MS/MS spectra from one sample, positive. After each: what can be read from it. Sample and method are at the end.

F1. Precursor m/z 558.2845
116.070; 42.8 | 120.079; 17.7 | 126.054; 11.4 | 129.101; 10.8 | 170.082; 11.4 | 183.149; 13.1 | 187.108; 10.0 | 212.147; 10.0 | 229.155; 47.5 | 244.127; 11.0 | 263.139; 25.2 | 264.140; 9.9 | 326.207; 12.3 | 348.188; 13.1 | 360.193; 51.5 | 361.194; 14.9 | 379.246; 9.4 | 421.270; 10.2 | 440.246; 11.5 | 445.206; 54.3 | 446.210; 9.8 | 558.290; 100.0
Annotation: Likely formula C26H41N5O7 ([M+Na]+, ion C26H41N5NaO7+). Another ion of the same compound would help confirm this. (p = 0.92). Elutes at 6.1 min.

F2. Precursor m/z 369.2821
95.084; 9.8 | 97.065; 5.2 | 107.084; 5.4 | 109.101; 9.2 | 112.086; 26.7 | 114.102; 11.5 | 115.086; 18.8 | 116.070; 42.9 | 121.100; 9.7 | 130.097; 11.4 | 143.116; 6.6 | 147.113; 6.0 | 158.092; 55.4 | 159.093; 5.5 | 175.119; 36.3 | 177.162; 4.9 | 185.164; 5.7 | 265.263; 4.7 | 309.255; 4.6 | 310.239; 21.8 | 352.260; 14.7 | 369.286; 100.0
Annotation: Assigned ions: 310.239 C18H32NO3+, 175.119 C6H15N4O2+, 158.092 C6H12N3O2+, 116.070 C5H10NO2+, 115.086 C5H11N2O+, 112.086 C5H10N3+. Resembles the [M+H]+ spectrum of FA 12:1 amide of arginine (m/z 355.2704); the precursor differs by +CH2. Formula C19H36N4O3, [M+H]+. Most simply one more CH2 (methylated form or homolog), position undetermined. The link is tentative. Elutes at 7.9 min.

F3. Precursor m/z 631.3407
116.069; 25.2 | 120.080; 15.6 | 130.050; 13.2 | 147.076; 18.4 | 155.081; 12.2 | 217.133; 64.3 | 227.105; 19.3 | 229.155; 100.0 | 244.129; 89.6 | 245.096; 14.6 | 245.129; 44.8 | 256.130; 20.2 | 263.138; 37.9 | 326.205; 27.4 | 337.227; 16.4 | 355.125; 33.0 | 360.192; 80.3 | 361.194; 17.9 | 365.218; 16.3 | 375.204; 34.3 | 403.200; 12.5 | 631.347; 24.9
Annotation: Fragments: 337.227 C22H29N2O+, 217.133 C13H17N2O+, 147.076 C5H11N2O3+, 116.069 C5H10NO2+. Likely formula C31H46N6O8 ([M+H]+, ion C31H47N6O8+). (p = 0.91). Elutes at 5.7 min.

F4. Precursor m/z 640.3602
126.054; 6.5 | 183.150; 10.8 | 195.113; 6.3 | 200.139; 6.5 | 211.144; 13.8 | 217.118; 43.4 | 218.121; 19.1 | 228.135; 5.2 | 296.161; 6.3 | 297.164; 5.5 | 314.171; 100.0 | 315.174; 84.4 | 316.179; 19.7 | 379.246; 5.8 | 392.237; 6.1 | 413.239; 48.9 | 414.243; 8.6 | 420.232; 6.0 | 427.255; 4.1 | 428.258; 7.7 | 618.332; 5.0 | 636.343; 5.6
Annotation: Peaks explained: 200.139 C9H18N3O2+, 183.150 C10H19N2O+. Likely formula C29H49N7O9 ([M+H]+, ion C29H50N7O9+). Likely class: Polypeptides. (p = 0.92). Elutes at 4.7 min.

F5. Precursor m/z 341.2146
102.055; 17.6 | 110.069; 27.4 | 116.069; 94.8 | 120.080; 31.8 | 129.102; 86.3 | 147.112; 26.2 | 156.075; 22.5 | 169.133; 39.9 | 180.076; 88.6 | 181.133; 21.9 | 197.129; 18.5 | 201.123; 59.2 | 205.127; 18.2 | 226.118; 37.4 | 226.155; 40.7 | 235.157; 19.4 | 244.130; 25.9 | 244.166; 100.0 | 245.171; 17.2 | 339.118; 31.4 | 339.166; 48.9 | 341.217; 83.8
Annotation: Fragment formulas: 244.166 C11H22N3O3+, 116.069 C5H10NO2+. Likely formula C16H28N4O4 ([M+H]+, ion C16H29N4O4+). (p = 0.91). Elutes at 3.6 min.
Candidates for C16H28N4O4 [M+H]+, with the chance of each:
  Pro-Lys-Pro, NCCCCC(NC(=O)C1CCCN1)C(=O)N1CCCC1C(=O)O: 0.44
  prolylprolyllysine, NCCCCC(NC(=O)C1CCCN1C(=O)C1CCCN1)C(=O)O: 0.05
  something else: 0.51

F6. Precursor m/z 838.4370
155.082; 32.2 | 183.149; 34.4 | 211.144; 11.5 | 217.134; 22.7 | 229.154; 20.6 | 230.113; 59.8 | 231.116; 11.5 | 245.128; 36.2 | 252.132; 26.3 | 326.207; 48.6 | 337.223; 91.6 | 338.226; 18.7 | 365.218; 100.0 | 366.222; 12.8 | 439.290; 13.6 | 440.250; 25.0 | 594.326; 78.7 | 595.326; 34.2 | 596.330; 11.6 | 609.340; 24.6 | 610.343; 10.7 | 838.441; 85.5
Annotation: Fragments: 229.154 C11H21N2O3+, 217.134 C13H17N2O+, 183.149 C10H19N2O+, 155.082 C7H11N2O2+. Likely formula C41H59N9O10 ([M+H]+, ion C41H60N9O10+). (p = 0.94). Elutes at 5.2 min.
Candidates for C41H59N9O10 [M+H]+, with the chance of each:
  CCC(C)C(NC(=O)C1CCCN1C(=O)CNC(=O)C1CCCN1C(=O)C(Cc1ccccc1)NC(=O)C1CCCN1)C(=O)N1CCCC1C(=O)NC(CC(N)=O)C(=O)O: 0.52
  CC(C)CC(NC(=O)C1CCCN1C(=O)CNC(=O)C1CCCN1C(=O)C(Cc1ccccc1)NC(=O)C1CCCN1)C(=O)N1CCCC1C(=O)NC(CC(N)=O)C(=O)O (in silico): 0.05
  something else: 0.43

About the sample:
Organism: Photorhabdus or Xenorhabdus
Acquired on: impact
Preparation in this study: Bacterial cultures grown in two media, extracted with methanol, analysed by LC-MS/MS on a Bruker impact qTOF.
Extract: methanol
Method: Bruker impact qTOF LC-MS/MS
Material: bacterial culture extract
Study: PhotoXeno Thai screen
